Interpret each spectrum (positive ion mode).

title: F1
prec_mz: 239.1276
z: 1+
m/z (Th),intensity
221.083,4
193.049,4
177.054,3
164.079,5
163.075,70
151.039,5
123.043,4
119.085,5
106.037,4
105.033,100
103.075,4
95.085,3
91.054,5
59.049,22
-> Ion C13H19O4+, likely [M+H]+ of C13H18O4; structure open. (p = 0.98). RT = 179 s.
Chance of each structure for C13H18O4 [M+H]+: 2-[2-(2-methoxyethoxy)ethoxy]-1-phenylethanone, COCCOCCOCC(=O)c1ccccc1: 14%; 1-(2-hydroxypropoxy)propan-2-yl benzoate, CC(O)COCC(C)OC(=O)c1ccccc1: 9%; none of these: 77%
Fragment ions: 59.049 = C3H7O+; 91.054 = C7H7+; 105.033 = C7H5O+; 119.085 = C9H11+; 123.043 = C7H7O2+; 151.039 = C8H7O3+; 163.075 = C10H11O2+

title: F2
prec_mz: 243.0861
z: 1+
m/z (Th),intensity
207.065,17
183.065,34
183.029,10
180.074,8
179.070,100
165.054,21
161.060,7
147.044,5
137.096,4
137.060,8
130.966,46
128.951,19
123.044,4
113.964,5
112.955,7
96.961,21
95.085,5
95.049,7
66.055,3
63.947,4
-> Ion C11H15O6+, likely [M+H]+ of C11H14O6; structure open. (p = 0.93). RT = 180 s.
Fragment ions: 95.049 = C6H7O+; 95.085 = C7H11+; 123.044 = C7H7O2+; 137.060 = C8H9O2+; 137.096 = C9H13O+; 147.044 = C9H7O2+; 161.060 = C10H9O2+; 165.054 = C9H9O3+; 179.070 = C10H11O3+; 183.029 = C8H7O5+; 183.065 = C9H11O4+; 207.065 = C11H11O4+

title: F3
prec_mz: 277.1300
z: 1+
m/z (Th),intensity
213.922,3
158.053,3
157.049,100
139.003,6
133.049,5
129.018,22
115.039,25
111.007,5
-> [M+H]+ of Triethyl citrate (C12H20O7); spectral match. CCOC(=O)CC(O)(CC(=O)OCC)C(=O)OCC. RT = 184 s.
Fragment ions: 111.007 = C5H3O3+; 115.039 = C5H7O3+; 129.018 = C5H5O4+; 133.049 = C5H9O4+; 157.049 = C7H9O4+

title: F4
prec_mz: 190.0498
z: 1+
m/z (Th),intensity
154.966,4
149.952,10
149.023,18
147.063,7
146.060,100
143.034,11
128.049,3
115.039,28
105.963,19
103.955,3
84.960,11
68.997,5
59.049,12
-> Ion C10H8NO3+, likely [M+H]+ of C10H7NO3; structure open. (p = 0.95). RT = 184 s.
Fragment ions: 68.997 = C3HO2+; 146.060 = C9H8NO+; 149.023 = C8H5O3+

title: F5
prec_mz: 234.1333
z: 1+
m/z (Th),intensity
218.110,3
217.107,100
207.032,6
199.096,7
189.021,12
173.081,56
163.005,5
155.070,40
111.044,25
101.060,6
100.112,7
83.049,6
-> Ion formula C10H20NO5+; adduct and structure open. (p = 1.00). RT = 185 s.
Fragment ions: 83.049 = C5H7O+; 101.060 = C5H9O2+; 111.044 = C6H7O2+; 155.070 = C8H11O3+; 173.081 = C8H13O4+; 199.096 = C10H15O4+; 217.107 = C10H17O5+

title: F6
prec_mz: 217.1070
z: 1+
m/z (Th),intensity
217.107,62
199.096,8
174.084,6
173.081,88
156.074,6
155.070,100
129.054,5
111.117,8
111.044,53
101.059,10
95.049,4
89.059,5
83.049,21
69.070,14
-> Ion formula C10H17O5+; adduct and structure open. (p = 0.99) Co-elutes with F5, which gives this ion as a fragment: possibly formed in the source. RT = 186 s.
Fragment ions: 69.070 = C5H9+; 83.049 = C5H7O+; 89.059 = C4H9O2+; 95.049 = C6H7O+; 101.059 = C5H9O2+; 111.044 = C6H7O2+; 111.117 = C8H15+; 129.054 = C6H9O3+; 155.070 = C8H11O3+; 173.081 = C8H13O4+; 199.096 = C10H15O4+; 217.107 = C10H17O5+ (precursor)

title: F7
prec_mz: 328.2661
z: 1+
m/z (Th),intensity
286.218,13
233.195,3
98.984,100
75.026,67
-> Unassigned. RT = 189 s

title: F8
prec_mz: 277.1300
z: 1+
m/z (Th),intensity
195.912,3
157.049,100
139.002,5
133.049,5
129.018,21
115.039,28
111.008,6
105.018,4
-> [M+H]+, C12H20O7, CCOC(=O)CC(O)(CC(=O)OCC)C(=O)OCC, Triethyl citrate [level 2]. Class: Carboxylic acids and derivatives. RT = 195 s.
Fragment ions: 105.018 = C3H5O4+; 111.008 = C5H3O3+; 115.039 = C5H7O3+; 129.018 = C5H5O4+; 133.049 = C5H9O4+; 157.049 = C7H9O4+

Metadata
Listed for the study as a whole: Bacteria, Fungi
Instrument: Q Exactive Plus
Method: reverse phase LC-MS/MS, Q Exactive Plus
Material: wood shavings extract
Extract: 50% methanol soak
Study: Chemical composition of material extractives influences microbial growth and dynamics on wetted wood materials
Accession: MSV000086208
